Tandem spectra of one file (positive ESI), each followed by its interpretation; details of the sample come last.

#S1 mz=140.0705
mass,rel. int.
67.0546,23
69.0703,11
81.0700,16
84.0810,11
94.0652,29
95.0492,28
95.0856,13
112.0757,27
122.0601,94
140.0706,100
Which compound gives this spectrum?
Composition C7H10NO2+; not identified further. RT = 0.0 min.
Annotated peaks: 140.0706: precursor | 122.0601: C7H8NO+ (H2O lost) | 112.0757: C6H10NO+ (CO lost) | 95.0492: C6H7O+ (CH3NO lost) | 94.0652: C6H8N+ (CH2O2 lost) | 84.0810: C5H10N+ (C2O2 lost) | 81.0700: C6H9+ (CHNO2 lost) | 69.0703: C5H9+ (C2HNO2 lost) | 67.0546: C5H7+ (C2H3NO2 lost)

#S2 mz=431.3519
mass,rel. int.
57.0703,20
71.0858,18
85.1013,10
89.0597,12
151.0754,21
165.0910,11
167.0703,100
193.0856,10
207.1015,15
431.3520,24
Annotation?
Composition C28H47O3+; not identified further. Likely class: Prenol lipids. RT = 2.7 min.
Annotated peaks: 431.3520: precursor | 207.1015: C12H15O3+ | 193.0856: C11H13O3+ | 167.0703: C9H11O3+ | 165.0910: C10H13O2+ | 151.0754: C9H11O2+ | 85.1013: C6H13+ | 71.0858: C5H11+ | 57.0703: C4H9+

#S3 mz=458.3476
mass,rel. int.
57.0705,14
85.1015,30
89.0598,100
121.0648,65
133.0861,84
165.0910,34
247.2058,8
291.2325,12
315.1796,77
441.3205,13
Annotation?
Composition C25H48NO6+; not identified further. Likely class: Benzene and substituted derivatives. RT = 2.6 min.
Annotated peaks: 441.3205: C25H45O6+ (NH3 lost) | 315.1796: C16H27O6+ | 247.2058: C17H27O+ | 165.0910: C10H13O2+ | 121.0648: C8H9O+ | 85.1015: C6H13+ | 57.0705: C4H9+

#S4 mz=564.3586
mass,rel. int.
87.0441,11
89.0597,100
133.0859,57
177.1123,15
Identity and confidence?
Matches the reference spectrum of dodecaethylene glycol. Formula C24H50O13, ion [M+NH4]+, structure OCCOCCOCCOCCOCCOCCOCCOCCOCCOCCOCCOCCO. Belongs to Organic oxygen compounds > Organooxygen compounds. RT = 2.0 min.
Annotated peaks: 177.1123: C8H17O4+ (*CCOCCOCCOCCO) | 133.0859: C6H13O3+ (*CCOCCOCCO) | 89.0597: C4H9O2+ (*CCOCCO) | 87.0441: C4H7O2+

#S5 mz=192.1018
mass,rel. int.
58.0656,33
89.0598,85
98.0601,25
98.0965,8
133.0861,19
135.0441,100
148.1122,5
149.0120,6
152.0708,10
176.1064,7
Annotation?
Composition C11H14NO2+; not identified further. RT = 8.5 min.
Annotated peaks: 152.0708: C8H10NO2+ (C3H4 lost) | 148.1122: C10H14N+ (CO2 lost) | 135.0441: C8H7O2+ (C3H7N lost) | 98.0601: C5H8NO+ (C6H6O lost) | 58.0656: C3H8N+

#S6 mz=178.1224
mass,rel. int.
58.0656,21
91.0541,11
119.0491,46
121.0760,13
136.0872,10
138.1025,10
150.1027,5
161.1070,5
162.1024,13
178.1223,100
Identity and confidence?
Composition C11H16NO+; not identified further. RT = 5.9 min.
Annotated peaks: 178.1223: precursor | 119.0491: C8H7O+ (C3H9N lost) | 91.0541: C7H7+ (C4H9NO lost) | 58.0656: C3H8N+

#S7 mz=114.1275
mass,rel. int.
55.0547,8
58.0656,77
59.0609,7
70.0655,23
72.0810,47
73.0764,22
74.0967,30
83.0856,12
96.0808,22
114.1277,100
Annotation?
Likely formula C7H15N ([M+H]+, ion C7H16N+). RT = 3.2 min.
Annotated peaks: 114.1277: precursor | 83.0856: C6H11+ (CH5N lost) | 74.0967: C4H12N+ (C3H4 lost) | 72.0810: C4H10N+ (C3H6 lost) | 70.0655: C4H8N+ (C3H8 lost) | 58.0656: C3H8N+ (C4H8 lost) | 55.0547: C4H7+ (C3H9N lost)

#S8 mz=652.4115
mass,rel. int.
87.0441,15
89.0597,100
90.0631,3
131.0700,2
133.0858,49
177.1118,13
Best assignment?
Formula C28H58O15, ion [M+NH4]+. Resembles HO-PEG14-OH (C(COCCOCCOCCOCCOCCOCCOCCOCCOCCO)OCCOCCOCCOCCO) but not peak for peak; possibly an isomer. RT = 2.0 min.
Annotated peaks: 177.1118: C8H17O4+ | 133.0858: C6H13O3+ | 131.0700: C6H11O3+ | 89.0597: C4H9O2+ | 87.0441: C4H7O2+

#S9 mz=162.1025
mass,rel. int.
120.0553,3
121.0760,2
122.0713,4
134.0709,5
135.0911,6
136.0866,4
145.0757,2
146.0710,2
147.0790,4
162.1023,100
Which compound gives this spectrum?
Composition C9H12N3+; not identified further. RT = 2.7 min.
Annotated peaks: 162.1023: precursor | 147.0790: C8H9N3+• | 146.0710: C8H8N3+ (CH4 lost) | 145.0757: C9H9N2+ (NH3 lost) | 136.0866: C7H10N3+ (C2H2 lost) | 135.0911: C8H11N2+ (HCN lost) | 134.0709: C7H8N3+ (C2H4 lost) | 122.0713: C6H8N3+ (C3H4 lost) | 121.0760: C7H9N2+ (C2H3N lost) | 120.0553: C6H6N3+ (C3H6 lost)

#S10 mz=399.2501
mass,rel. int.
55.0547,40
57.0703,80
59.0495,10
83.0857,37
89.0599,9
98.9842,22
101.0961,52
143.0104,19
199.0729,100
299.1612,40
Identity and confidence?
Tri(butoxyethyl)phosphate, CCCCOCCOP(=O)(OCCOCCCC)OCCOCCCC or a close isomer (C18H39O7P, [M+H]+). Likely class: Organic phosphoric acids and derivatives. RT = 2.5 min.
Possible structures for C18H39O7P [M+H]+ (probability): Tri(butoxyethyl)phosphate, CCCCOCCOP(=O)(OCCOCCCC)OCCOCCCC (0.48) | not listed (0.52)
Annotated peaks: 299.1612: C12H28O6P+ | 199.0729: C6H16O5P+ | 143.0104: C2H8O5P+ | 101.0961: C6H13O+ | 98.9842: H4O4P+ | 89.0599: C4H9O2+ | 83.0857: C6H11+ | 59.0495: C3H7O+ | 57.0703: C4H9+ | 55.0547: C4H7+

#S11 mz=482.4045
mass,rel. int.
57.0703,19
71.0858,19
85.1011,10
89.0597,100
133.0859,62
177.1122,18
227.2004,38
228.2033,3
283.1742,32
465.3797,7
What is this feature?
Likely formula C25H52O7 ([M+NH4]+, ion C25H56NO7+). Likely class: Organooxygen compounds. RT = 2.7 min.
Possible structures for C25H52O7 [M+NH4]+ (probability): CCCCCCCCCCCCCOCCOCCOCCOCCOCCOCCO (0.30) | CC(C)CCCCCCCCCCOCCOCCOCCOCCOCCOCCO (0.09) | not listed (0.61)
Annotated peaks: 465.3797: C25H53O7+ (NH3 lost) | 283.1742: C12H27O7+ | 227.2004: C14H27O2+ | 85.1011: C6H13+ | 71.0858: C5H11+ | 57.0703: C4H9+

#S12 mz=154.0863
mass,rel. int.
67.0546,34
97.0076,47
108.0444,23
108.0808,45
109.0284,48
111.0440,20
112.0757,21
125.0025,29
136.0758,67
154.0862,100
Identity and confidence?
Composition C8H12NO2+; not identified further. RT = 0.7 min.
Annotated peaks: 154.0862: precursor | 136.0758: C8H10NO+ (H2O lost) | 112.0757: C6H10NO+ (C2H2O lost) | 111.0440: C6H7O2+ (C2H5N lost) | 109.0284: C6H5O2+ (C2H7N lost) | 108.0808: C7H10N+ (CH2O2 lost) | 108.0444: C6H6NO+ (C2H6O lost) | 67.0546: C5H7+ (C3H5NO2 lost)

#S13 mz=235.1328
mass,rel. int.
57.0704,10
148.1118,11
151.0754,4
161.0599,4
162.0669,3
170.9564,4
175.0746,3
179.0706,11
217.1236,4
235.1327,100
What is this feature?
Composition C14H19O3+; not identified further. RT = 2.4 min.
Annotated peaks: 235.1327: precursor | 179.0706: C10H11O3+ (C4H8 lost) | 175.0746: C11H11O2+ (C3H8O lost) | 162.0669: C10H10O2+• | 161.0599: C10H9O2+ (C4H10O lost) | 151.0754: C9H11O2+ (C5H8O lost) | 57.0704: C4H9+

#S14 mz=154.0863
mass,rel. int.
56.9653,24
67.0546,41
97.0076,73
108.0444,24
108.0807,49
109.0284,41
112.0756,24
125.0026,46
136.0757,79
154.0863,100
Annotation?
Composition C8H12NO2+; not identified further. RT = 1.2 min.
Annotated peaks: 154.0863: precursor | 136.0757: C8H10NO+ (H2O lost) | 112.0756: C6H10NO+ (C2H2O lost) | 109.0284: C6H5O2+ (C2H7N lost) | 108.0807: C7H10N+ (CH2O2 lost) | 108.0444: C6H6NO+ (C2H6O lost) | 67.0546: C5H7+ (C3H5NO2 lost)

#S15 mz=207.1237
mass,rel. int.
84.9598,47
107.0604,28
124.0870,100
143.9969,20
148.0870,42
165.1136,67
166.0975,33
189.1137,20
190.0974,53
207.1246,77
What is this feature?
Composition C10H15N4O+; not identified further. RT = 5.9 min.
Annotated peaks: 207.1246: precursor | 190.0974: C10H12N3O+ (NH3 lost) | 189.1137: C10H13N4+ (H2O lost) | 166.0975: C8H12N3O+ (C2H3N lost) | 165.1136: C8H13N4+ (C2H2O lost) | 148.0870: C8H10N3+ (C2H5NO lost) | 124.0870: C6H10N3+ (C4H5NO lost) | 107.0604: C6H7N2+

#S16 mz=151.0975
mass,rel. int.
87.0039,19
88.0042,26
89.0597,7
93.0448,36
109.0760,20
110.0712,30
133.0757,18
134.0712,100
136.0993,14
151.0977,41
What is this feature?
Composition C7H11N4+; not identified further. RT = 5.9 min.
Possible structures for C7H10N4 [M+H]+ (probability): 5-ethanimidoyl-2-methylpyrimidin-4-amine, CC(=N)c1cnc(C)nc1N (0.18) | not listed (0.82)
Annotated peaks: 151.0977: precursor | 134.0712: C7H8N3+ (NH3 lost) | 110.0712: C5H8N3+ (C2H3N lost) | 109.0760: C6H9N2+ (CH2N2 lost) | 93.0448: C5H5N2+ (C2H6N2 lost)

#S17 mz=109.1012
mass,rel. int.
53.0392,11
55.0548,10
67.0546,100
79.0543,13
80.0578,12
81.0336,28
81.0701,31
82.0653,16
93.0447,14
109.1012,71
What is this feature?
Composition C8H13+; not identified further. RT = 0.1 min.
Annotated peaks: 109.1012: precursor | 81.0701: C6H9+ (C2H4 lost) | 79.0543: C6H7+ (C2H6 lost) | 67.0546: C5H7+ (C3H6 lost) | 55.0548: C4H7+ (C4H6 lost) | 53.0392: C4H5+ (C4H8 lost)

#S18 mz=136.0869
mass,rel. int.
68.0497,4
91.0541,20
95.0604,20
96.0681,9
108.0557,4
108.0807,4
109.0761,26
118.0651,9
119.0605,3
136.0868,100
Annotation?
Composition C7H10N3+; not identified further. RT = 2.5 min.
Annotated peaks: 136.0868: precursor | 119.0605: C7H7N2+ (NH3 lost) | 109.0761: C6H9N2+ (HCN lost) | 108.0557: C5H6N3+ (C2H4 lost) | 95.0604: C5H7N2+ (C2H3N lost) | 68.0497: C4H6N+ (C3H4N2 lost)

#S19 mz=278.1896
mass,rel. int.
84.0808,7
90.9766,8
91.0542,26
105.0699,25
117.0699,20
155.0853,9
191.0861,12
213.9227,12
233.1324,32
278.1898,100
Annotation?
Composition C20H24N+; not identified further. Likely class: Dibenzocycloheptenes. RT = 2.3 min.
Annotated peaks: 278.1898: precursor | 233.1324: C18H17+ (C2H7N lost) | 191.0861: C15H11+ (C5H13N lost) | 155.0853: C12H11+ | 117.0699: C9H9+ | 105.0699: C8H9+ | 91.0542: C7H7+ | 84.0808: C5H10N+

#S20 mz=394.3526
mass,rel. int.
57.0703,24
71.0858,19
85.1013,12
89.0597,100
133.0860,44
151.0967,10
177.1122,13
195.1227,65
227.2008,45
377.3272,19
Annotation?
Likely formula C21H44O5 ([M+NH4]+, ion C21H48NO5+). Likely class: Organooxygen compounds. RT = 2.7 min.
Possible structures for C21H44O5 [M+NH4]+ (probability): 2-[2-[2-(2-tridecoxyethoxy)ethoxy]ethoxy]ethanol, CCCCCCCCCCCCCOCCOCCOCCOCCO (0.09) | 2-[2-[2-(2-tridecan-7-yloxyethoxy)ethoxy]ethoxy]ethanol, CCCCCCC(CCCCCC)OCCOCCOCCOCCO (0.06) | CCCCCCCCCCCC(C)OCCOCCOCCOCCO (in silico) (0.04) | not listed (0.81)
Annotated peaks: 377.3272: C21H45O5+ (NH3 lost) | 195.1227: C8H19O5+ | 151.0967: C6H15O4+ | 85.1013: C6H13+ | 71.0858: C5H11+ | 57.0703: C4H9+

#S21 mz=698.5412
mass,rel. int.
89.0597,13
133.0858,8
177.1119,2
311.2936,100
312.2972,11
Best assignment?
Likely formula C36H72O11 ([M+NH4]+, ion C36H76NO11+). Likely class: Fatty Acyls. RT = 2.9 min.
Possible structures for C36H72O11 [M+NH4]+ (probability): CCCCCCCCCCCCCCCCCC(=O)OCCOCCOCCOCCOCCOCCOCCOCCOCCO (0.52) | not listed (0.48)
Annotated peaks: 311.2936: C20H39O2+ | 133.0858: C6H13O3+ | 89.0597: C4H9O2+

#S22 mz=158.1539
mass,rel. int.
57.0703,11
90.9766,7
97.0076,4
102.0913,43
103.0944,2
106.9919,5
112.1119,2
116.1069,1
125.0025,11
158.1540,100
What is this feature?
Composition C9H20NO+; not identified further. RT = 2.3 min.
Annotated peaks: 158.1540: precursor | 102.0913: C5H12NO+ (C4H8 lost) | 57.0703: C4H9+

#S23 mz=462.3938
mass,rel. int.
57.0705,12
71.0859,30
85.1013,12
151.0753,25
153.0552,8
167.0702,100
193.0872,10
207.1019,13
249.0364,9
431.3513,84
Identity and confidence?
C29H52NO3+ fits the precursor and fragments; [M+H]+ of C29H51NO3. Structure not assigned. RT = 2.8 min.
Annotated peaks: 431.3513: C28H47O3+ (CH5N lost) | 207.1019: C12H15O3+ | 167.0702: C9H11O3+ | 153.0552: C8H9O3+ | 151.0753: C9H11O2+ | 85.1013: C6H13+ | 71.0859: C5H11+ | 57.0705: C4H9+

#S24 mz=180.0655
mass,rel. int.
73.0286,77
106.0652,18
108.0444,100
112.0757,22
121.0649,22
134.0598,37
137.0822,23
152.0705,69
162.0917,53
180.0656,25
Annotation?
Composition C9H10NO3+; not identified further. RT = 0.1 min.
Annotated peaks: 180.0656: precursor | 152.0705: C8H10NO2+ (CO lost) | 134.0598: C8H8NO+ (CH2O2 lost) | 121.0649: C8H9O+ (CHNO2 lost) | 108.0444: C6H6NO+ (C3H4O2 lost) | 106.0652: C7H8N+ (C2H2O3 lost) | 73.0286: C3H5O2+

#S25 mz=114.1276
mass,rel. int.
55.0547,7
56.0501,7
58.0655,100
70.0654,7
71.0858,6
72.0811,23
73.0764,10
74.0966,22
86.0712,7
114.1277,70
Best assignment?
Composition C7H16N+; not identified further. RT = 4.2 min.
Annotated peaks: 114.1277: precursor | 74.0966: C4H12N+ (C3H4 lost) | 72.0811: C4H10N+ (C3H6 lost) | 71.0858: C5H11+ (C2H5N lost) | 70.0654: C4H8N+ (C3H8 lost) | 58.0655: C3H8N+ (C4H8 lost) | 56.0501: C3H6N+ (C4H10 lost) | 55.0547: C4H7+ (C3H9N lost)

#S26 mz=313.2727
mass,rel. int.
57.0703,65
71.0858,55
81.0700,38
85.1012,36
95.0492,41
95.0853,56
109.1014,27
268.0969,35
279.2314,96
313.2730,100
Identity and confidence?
Composition C19H37O3+; not identified further. Likely class: Glycerolipids. RT = 2.5 min.
Annotated peaks: 313.2730: precursor | 279.2314: C18H31O2+ (CH6O lost) | 109.1014: C8H13+ | 95.0853: C7H11+ | 95.0492: C6H7O+ | 85.1012: C6H13+ | 81.0700: C6H9+ | 71.0858: C5H11+ | 57.0703: C4H9+

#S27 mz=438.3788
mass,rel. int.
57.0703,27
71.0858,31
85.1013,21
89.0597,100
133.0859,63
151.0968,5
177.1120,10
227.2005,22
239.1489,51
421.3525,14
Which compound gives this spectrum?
Likely formula C23H48O6 ([M+NH4]+, ion C23H52NO6+). Likely class: Organooxygen compounds. RT = 2.7 min.
Possible structures for C23H48O6 [M+NH4]+ (probability): 2-[2-[2-[2-(2-tridecoxyethoxy)ethoxy]ethoxy]ethoxy]ethanol, CCCCCCCCCCCCCOCCOCCOCCOCCOCCO (0.30) | not listed (0.70)
Annotated peaks: 421.3525: C23H49O6+ (NH3 lost) | 239.1489: C10H23O6+ | 227.2005: C14H27O2+ | 151.0968: C6H15O4+ | 85.1013: C6H13+ | 71.0858: C5H11+ | 57.0703: C4H9+

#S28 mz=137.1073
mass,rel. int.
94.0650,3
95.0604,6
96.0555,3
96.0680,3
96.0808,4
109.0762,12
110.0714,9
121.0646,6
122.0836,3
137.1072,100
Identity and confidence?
Composition C8H13N2+; not identified further. RT = 2.7 min.
Annotated peaks: 137.1072: precursor | 122.0836: C7H10N2+• | 109.0762: C6H9N2+ (C2H4 lost) | 96.0808: C6H10N+ (C2H3N lost) | 95.0604: C5H7N2+ (C3H6 lost) | 94.0650: C6H8N+ (C2H5N lost)

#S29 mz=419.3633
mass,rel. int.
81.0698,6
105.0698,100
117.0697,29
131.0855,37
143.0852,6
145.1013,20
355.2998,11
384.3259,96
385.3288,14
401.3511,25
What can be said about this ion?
Likely formula C26H46N2O2 ([M+H]+, ion C26H47N2O2+). RT = 2.5 min.
Annotated peaks: 401.3511: C26H45N2O+ (H2O lost) | 384.3259: C26H42NO+ (H2O + NH3 lost) | 355.2998: C25H39O+ (CH8N2O lost) | 145.1013: C11H13+ | 143.0852: C11H11+ | 131.0855: C10H11+ | 117.0697: C9H9+ | 105.0698: C8H9+ | 81.0698: C6H9+

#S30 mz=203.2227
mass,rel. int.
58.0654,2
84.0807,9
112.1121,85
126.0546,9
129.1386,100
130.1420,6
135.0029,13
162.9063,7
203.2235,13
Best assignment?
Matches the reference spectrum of Spermine. Formula C10H26N4, ion [M+H]+, structure NCCCNCCCCNCCCN. (Organic nitrogen compounds / Organonitrogen compounds). RT = 6.0 min.
Annotated peaks: 203.2235: precursor | 129.1386: C7H17N2+ (*CCCCNCCCN) | 84.0807: C5H10N+ | 58.0654: C3H8N+

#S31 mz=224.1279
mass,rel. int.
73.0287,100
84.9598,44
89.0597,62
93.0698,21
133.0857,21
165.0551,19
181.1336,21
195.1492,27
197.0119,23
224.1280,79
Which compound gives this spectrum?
Composition C12H18NO3+; not identified further. RT = 0.9 min.
Annotated peaks: 224.1280: precursor | 165.0551: C9H9O3+ (C3H9N lost) | 93.0698: C7H9+ | 73.0287: C3H5O2+

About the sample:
Mass spectrometer: Q Exactive
Study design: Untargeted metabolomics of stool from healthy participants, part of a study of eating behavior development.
Method: C18 RP-UHPLC, Q Exactive, positive mode
Run type: blank
Title: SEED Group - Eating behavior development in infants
Tags: Metabolomics
